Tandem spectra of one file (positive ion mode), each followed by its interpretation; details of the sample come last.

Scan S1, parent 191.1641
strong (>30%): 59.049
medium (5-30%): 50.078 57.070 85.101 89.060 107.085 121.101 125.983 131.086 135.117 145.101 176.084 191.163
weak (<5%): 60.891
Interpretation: Likely formula C10H22O3 ([M+H]+, ion C10H23O3+). (p = 0.95). RT 1394 s.
Peaks: 57.070 = C4H9+ | 59.049 = C3H7O+ | 85.101 = C6H13+ | 89.060 = C4H9O2+ | 107.085 = C8H11+ | 121.101 = C9H13+ | 191.163 = precursor

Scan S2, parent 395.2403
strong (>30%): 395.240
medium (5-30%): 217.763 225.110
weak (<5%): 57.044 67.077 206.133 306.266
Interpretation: Not annotated. RT 1401 s.

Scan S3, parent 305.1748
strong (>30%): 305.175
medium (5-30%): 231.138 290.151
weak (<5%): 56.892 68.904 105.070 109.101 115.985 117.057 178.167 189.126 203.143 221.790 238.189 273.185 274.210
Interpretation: Ion formula C18H25O4+; adduct and structure open. (p = 0.99). RT 1391 s.
Peaks: 105.070 = C8H9+ | 109.101 = C8H13+ | 203.143 = C14H19O+ | 231.138 = C15H19O2+ | 290.151 = C17H22O4+• | 305.175 = precursor

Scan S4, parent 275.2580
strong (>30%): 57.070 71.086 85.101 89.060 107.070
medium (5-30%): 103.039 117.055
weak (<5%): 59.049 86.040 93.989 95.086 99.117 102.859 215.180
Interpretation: Ion formula C16H35O3+; adduct and structure open. (p = 1.00). RT 1403 s.
Peaks: 57.070 = C4H9+ | 59.049 = C3H7O+ | 71.086 = C5H11+ | 85.101 = C6H13+ | 99.117 = C7H15+ | 107.070 = C4H11O3+

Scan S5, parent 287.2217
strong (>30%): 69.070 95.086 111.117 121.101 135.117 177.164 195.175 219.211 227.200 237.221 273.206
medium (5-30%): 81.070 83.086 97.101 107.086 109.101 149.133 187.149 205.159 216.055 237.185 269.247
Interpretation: Likely formula C16H30O4 ([M+H]+, ion C16H31O4+). (p = 0.99). RT 1401 s.
Peaks: 69.070 = C5H9+ | 81.070 = C6H9+ | 83.086 = C6H11+ | 95.086 = C7H11+ | 97.101 = C7H13+ | 107.086 = C8H11+ | 109.101 = C8H13+ | 111.117 = C8H15+ | 121.101 = C9H13+ | 135.117 = C10H15+ | 149.133 = C11H17+ | 177.164 = C13H21+ | 187.149 = C14H19+ | 195.175 = C13H23O+ | 205.159 = C14H21O+ | 227.200 = C14H27O2+ | 237.185 = C15H25O2+ | 273.206 = C15H29O4+

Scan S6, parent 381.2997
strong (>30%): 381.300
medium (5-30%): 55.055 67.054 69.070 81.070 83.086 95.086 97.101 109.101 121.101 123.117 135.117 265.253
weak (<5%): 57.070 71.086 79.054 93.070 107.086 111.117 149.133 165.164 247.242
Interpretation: Ion formula C23H41O4+; adduct and structure open. (p = 1.00). RT 1376 s.
Peaks: 55.055 = C4H7+ | 57.070 = C4H9+ | 67.054 = C5H7+ | 69.070 = C5H9+ | 71.086 = C5H11+ | 79.054 = C6H7+ | 81.070 = C6H9+ | 83.086 = C6H11+ | 93.070 = C7H9+ | 95.086 = C7H11+ | 97.101 = C7H13+ | 107.086 = C8H11+ | 109.101 = C8H13+ | 111.117 = C8H15+ | 121.101 = C9H13+ | 123.117 = C9H15+ | 135.117 = C10H15+ | 149.133 = C11H17+ | 165.164 = C12H21+ | 247.242 = C18H31+ | 265.253 = C18H33O+ | 381.300 = precursor

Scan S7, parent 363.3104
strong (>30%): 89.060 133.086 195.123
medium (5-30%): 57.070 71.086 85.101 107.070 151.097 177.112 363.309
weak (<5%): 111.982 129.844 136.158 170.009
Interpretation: Neutral formula C20H42O5 ([M+H]+); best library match 3,6,9,12-Tetraoxatetracosan-1-ol, SMILES CCCCCCCCCCCCOCCOCCOCCOCCO. The spectrum does not place double bonds or branches. RT 1401 s.
Peaks: 57.070 = C4H9+ | 71.086 = C5H11+ | 85.101 = C6H13+ | 107.070 = C4H11O3+ | 151.097 = C6H15O4+ | 195.123 = C8H19O5+ | 363.309 = precursor

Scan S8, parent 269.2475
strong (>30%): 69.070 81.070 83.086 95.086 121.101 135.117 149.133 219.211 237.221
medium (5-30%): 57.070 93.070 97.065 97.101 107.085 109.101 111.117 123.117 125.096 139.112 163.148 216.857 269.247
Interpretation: Ion formula C17H33O2+; adduct and structure open. (p = 1.00). RT 1395 s.
Peaks: 57.070 = C4H9+ | 69.070 = C5H9+ | 81.070 = C6H9+ | 83.086 = C6H11+ | 93.070 = C7H9+ | 95.086 = C7H11+ | 97.065 = C6H9O+ | 97.101 = C7H13+ | 107.085 = C8H11+ | 109.101 = C8H13+ | 111.117 = C8H15+ | 121.101 = C9H13+ | 123.117 = C9H15+ | 125.096 = C8H13O+ | 135.117 = C10H15+ | 139.112 = C9H15O+ | 219.211 = C16H27+ | 237.221 = C16H29O+ | 269.247 = precursor
Possible structures for C17H34O3 [M+H-H2O]+ (probability): methyl 7-hydroxyhexadecanoate, CCCCCCCCCC(O)CCCCCC(=O)OC, p=0.07 | methyl 10-hydroxyhexadecanoate, CCCCCCC(O)CCCCCCCCC(=O)OC, p=0.07 | methyl 8-hydroxyhexadecanoate, CCCCCCCCC(O)CCCCCCC(=O)OC, p=0.06 | methyl 6-hydroxyhexadecanoate, CCCCCCCCCCC(O)CCCCC(=O)OC, p=0.05 | methyl 9-hydroxyhexadecanoate, CCCCCCCC(O)CCCCCCCC(=O)OC, p=0.03 | other, p=0.72

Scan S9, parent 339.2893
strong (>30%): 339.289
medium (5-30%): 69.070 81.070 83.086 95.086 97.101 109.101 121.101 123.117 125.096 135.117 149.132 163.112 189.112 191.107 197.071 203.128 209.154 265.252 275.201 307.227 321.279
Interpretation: Ion formula C21H39O3+; adduct and structure open. (p = 0.99). RT 1381 s.
Peaks: 69.070 = C5H9+ | 81.070 = C6H9+ | 83.086 = C6H11+ | 95.086 = C7H11+ | 97.101 = C7H13+ | 109.101 = C8H13+ | 121.101 = C9H13+ | 123.117 = C9H15+ | 125.096 = C8H13O+ | 135.117 = C10H15+ | 149.132 = C11H17+ | 163.112 = C11H15O+ | 209.154 = C13H21O2+ | 265.252 = C18H33O+ | 321.279 = C21H37O2+ | 339.289 = precursor

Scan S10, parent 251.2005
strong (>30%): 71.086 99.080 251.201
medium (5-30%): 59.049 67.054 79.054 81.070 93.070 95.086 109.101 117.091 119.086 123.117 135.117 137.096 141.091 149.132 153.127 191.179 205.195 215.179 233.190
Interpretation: Ion formula C16H27O2+; adduct and structure open. (p = 1.00). RT 1361 s.
Peaks: 59.049 = C3H7O+ | 67.054 = C5H7+ | 71.086 = C5H11+ | 79.054 = C6H7+ | 81.070 = C6H9+ | 93.070 = C7H9+ | 95.086 = C7H11+ | 99.080 = C6H11O+ | 109.101 = C8H13+ | 117.091 = C6H13O2+ | 119.086 = C9H11+ | 123.117 = C9H15+ | 135.117 = C10H15+ | 137.096 = C9H13O+ | 141.091 = C8H13O2+ | 149.132 = C11H17+ | 153.127 = C10H17O+ | 191.179 = C14H23+ | 205.195 = C15H25+ | 215.179 = C16H23+ | 233.190 = C16H25O+ | 251.201 = precursor

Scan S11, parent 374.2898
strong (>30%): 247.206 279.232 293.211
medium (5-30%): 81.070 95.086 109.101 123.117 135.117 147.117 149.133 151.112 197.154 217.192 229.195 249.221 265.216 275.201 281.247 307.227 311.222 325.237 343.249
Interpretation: Ion formula C20H40NO5+; adduct and structure open. (p = 1.00). RT 1365 s.
Peaks: 81.070 = C6H9+ | 95.086 = C7H11+ | 109.101 = C8H13+ | 123.117 = C9H15+ | 135.117 = C10H15+ | 147.117 = C11H15+ | 149.133 = C11H17+ | 151.112 = C10H15O+ | 197.154 = C12H21O2+ | 229.195 = C17H25+ | 247.206 = C17H27O+ | 249.221 = C17H29O+ | 265.216 = C17H29O2+ | 275.201 = C18H27O2+ | 279.232 = C18H31O2+ | 281.247 = C18H33O2+ | 293.211 = C18H29O3+ | 307.227 = C19H31O3+ | 311.222 = C18H31O4+ | 325.237 = C19H33O4+ | 343.249 = C19H35O5+

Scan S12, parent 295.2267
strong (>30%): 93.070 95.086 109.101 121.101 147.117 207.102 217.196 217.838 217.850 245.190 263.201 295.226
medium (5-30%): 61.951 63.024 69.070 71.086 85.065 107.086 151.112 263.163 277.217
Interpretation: Ion formula C18H31O3+; adduct and structure open. (p = 0.99). RT 1395 s.
Peaks: 69.070 = C5H9+ | 71.086 = C5H11+ | 85.065 = C5H9O+ | 93.070 = C7H9+ | 95.086 = C7H11+ | 107.086 = C8H11+ | 109.101 = C8H13+ | 121.101 = C9H13+ | 147.117 = C11H15+ | 151.112 = C10H15O+ | 217.196 = C16H25+ | 245.190 = C17H25O+ | 263.201 = C17H27O2+ | 277.217 = C18H29O2+ | 295.226 = precursor

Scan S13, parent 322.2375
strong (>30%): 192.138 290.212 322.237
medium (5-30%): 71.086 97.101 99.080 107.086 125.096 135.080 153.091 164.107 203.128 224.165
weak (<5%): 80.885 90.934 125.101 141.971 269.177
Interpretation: Likely formula C19H31NO3 ([M+H]+, ion C19H32NO3+). (p = 0.98). RT 1364 s.
Peaks: 71.086 = C5H11+ | 97.101 = C7H13+ | 99.080 = C6H11O+ | 107.086 = C8H11+ | 125.096 = C8H13O+ | 135.080 = C9H11O+ | 153.091 = C9H13O2+ | 164.107 = C10H14NO+ | 192.138 = C12H18NO+ | 224.165 = C13H22NO2+ | 290.212 = C18H28NO2+ | 322.237 = precursor

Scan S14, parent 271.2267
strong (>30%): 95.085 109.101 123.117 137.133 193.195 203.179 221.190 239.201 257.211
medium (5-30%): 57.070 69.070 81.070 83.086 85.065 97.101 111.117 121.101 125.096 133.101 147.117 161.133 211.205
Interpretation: Ion formula C16H31O3+; adduct and structure open. (p = 1.00). RT 1372 s.
Peaks: 57.070 = C4H9+ | 69.070 = C5H9+ | 81.070 = C6H9+ | 83.086 = C6H11+ | 85.065 = C5H9O+ | 95.085 = C7H11+ | 97.101 = C7H13+ | 109.101 = C8H13+ | 111.117 = C8H15+ | 121.101 = C9H13+ | 123.117 = C9H15+ | 125.096 = C8H13O+ | 133.101 = C10H13+ | 137.133 = C10H17+ | 147.117 = C11H15+ | 193.195 = C14H25+ | 203.179 = C15H23+ | 211.205 = C14H27O+ | 221.190 = C15H25O+ | 239.201 = C15H27O2+ | 257.211 = C15H29O3+

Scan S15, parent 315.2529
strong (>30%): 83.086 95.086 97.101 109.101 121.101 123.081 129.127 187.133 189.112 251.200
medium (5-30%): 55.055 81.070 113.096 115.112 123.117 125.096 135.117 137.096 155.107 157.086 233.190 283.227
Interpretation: Likely formula C18H34O4 ([M+H]+, ion C18H35O4+). (p = 0.96). RT 1377 s.
Peaks: 55.055 = C4H7+ | 81.070 = C6H9+ | 83.086 = C6H11+ | 95.086 = C7H11+ | 97.101 = C7H13+ | 109.101 = C8H13+ | 113.096 = C7H13O+ | 115.112 = C7H15O+ | 121.101 = C9H13+ | 123.081 = C8H11O+ | 123.117 = C9H15+ | 125.096 = C8H13O+ | 129.127 = C8H17O+ | 135.117 = C10H15+ | 137.096 = C9H13O+ | 155.107 = C9H15O2+ | 157.086 = C8H13O3+ | 187.133 = C10H19O3+ | 189.112 = C9H17O4+ | 233.190 = C16H25O+ | 251.200 = C16H27O2+ | 283.227 = C17H31O3+

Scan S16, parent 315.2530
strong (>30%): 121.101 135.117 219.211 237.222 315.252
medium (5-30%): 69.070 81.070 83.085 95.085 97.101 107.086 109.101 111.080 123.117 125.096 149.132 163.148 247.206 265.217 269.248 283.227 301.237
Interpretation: Likely formula C18H34O4 ([M+H]+, ion C18H35O4+). (p = 0.95). RT 1400 s.
Peaks: 69.070 = C5H9+ | 81.070 = C6H9+ | 83.085 = C6H11+ | 95.085 = C7H11+ | 97.101 = C7H13+ | 107.086 = C8H11+ | 109.101 = C8H13+ | 111.080 = C7H11O+ | 121.101 = C9H13+ | 123.117 = C9H15+ | 125.096 = C8H13O+ | 135.117 = C10H15+ | 149.132 = C11H17+ | 163.148 = C12H19+ | 219.211 = C16H27+ | 237.222 = C16H29O+ | 247.206 = C17H27O+ | 265.217 = C17H29O2+ | 269.248 = C17H33O2+ | 283.227 = C17H31O3+ | 301.237 = C17H33O4+ | 315.252 = precursor

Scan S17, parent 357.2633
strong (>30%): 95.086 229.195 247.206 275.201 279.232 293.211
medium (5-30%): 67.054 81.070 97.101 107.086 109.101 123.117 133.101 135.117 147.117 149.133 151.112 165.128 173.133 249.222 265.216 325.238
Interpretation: Likely formula C20H36O5 ([M+H]+, ion C20H37O5+). (p = 0.89). RT 1362 s.
Peaks: 67.054 = C5H7+ | 81.070 = C6H9+ | 95.086 = C7H11+ | 97.101 = C7H13+ | 107.086 = C8H11+ | 109.101 = C8H13+ | 123.117 = C9H15+ | 133.101 = C10H13+ | 135.117 = C10H15+ | 147.117 = C11H15+ | 149.133 = C11H17+ | 151.112 = C10H15O+ | 165.128 = C11H17O+ | 173.133 = C13H17+ | 229.195 = C17H25+ | 247.206 = C17H27O+ | 249.222 = C17H29O+ | 265.216 = C17H29O2+ | 275.201 = C18H27O2+ | 279.232 = C18H31O2+ | 293.211 = C18H29O3+ | 325.238 = C19H33O4+

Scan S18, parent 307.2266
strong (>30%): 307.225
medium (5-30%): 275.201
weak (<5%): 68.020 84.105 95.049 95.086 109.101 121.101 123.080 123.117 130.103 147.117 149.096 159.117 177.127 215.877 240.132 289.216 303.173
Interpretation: Ion formula C19H31O3+; adduct and structure open. (p = 1.00). RT 1407 s.
Peaks: 95.049 = C6H7O+ | 95.086 = C7H11+ | 109.101 = C8H13+ | 121.101 = C9H13+ | 123.080 = C8H11O+ | 123.117 = C9H15+ | 147.117 = C11H15+ | 149.096 = C10H13O+ | 159.117 = C12H15+ | 177.127 = C12H17O+ | 275.201 = C18H27O2+ | 289.216 = C19H29O2+ | 307.225 = precursor

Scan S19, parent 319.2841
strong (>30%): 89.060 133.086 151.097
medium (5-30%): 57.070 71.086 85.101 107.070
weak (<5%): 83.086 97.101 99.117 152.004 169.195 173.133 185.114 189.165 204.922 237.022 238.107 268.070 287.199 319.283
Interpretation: [M+H]+ of Triethylene Glycol Monododecyl Ether (C18H38O4); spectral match. CCCCCCCCCCCCOCCOCCOCCO Chain isomers are possible. RT 1403 s.
Peaks: 57.070 = C4H9+ | 71.086 = C5H11+ | 85.101 = C6H13+ | 97.101 = C7H13+ | 99.117 = C7H15+ | 107.070 = C4H11O3+ | 151.097 = C6H15O4+ | 319.283 = precursor

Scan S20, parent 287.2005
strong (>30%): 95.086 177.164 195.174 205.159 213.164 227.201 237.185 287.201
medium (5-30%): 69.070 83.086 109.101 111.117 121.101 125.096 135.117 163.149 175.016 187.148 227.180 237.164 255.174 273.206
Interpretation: Ion formula C19H27O2+; adduct and structure open. (p = 1.00). RT 1363 s.
Peaks: 69.070 = C5H9+ | 83.086 = C6H11+ | 95.086 = C7H11+ | 109.101 = C8H13+ | 111.117 = C8H15+ | 121.101 = C9H13+ | 125.096 = C8H13O+ | 135.117 = C10H15+ | 163.149 = C12H19+ | 177.164 = C13H21+ | 187.148 = C14H19+ | 195.174 = C13H23O+ | 205.159 = C14H21O+ | 213.164 = C16H21+ | 227.180 = C17H23+ | 237.164 = C18H21+ | 237.185 = C15H25O2+ | 255.174 = C18H23O+ | 287.201 = precursor

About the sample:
Source given for the study: environmental samples
Method: laboratory 24
Extract: PPL solid-phase extraction
Material: algae extract 15% in marine DOM
Title: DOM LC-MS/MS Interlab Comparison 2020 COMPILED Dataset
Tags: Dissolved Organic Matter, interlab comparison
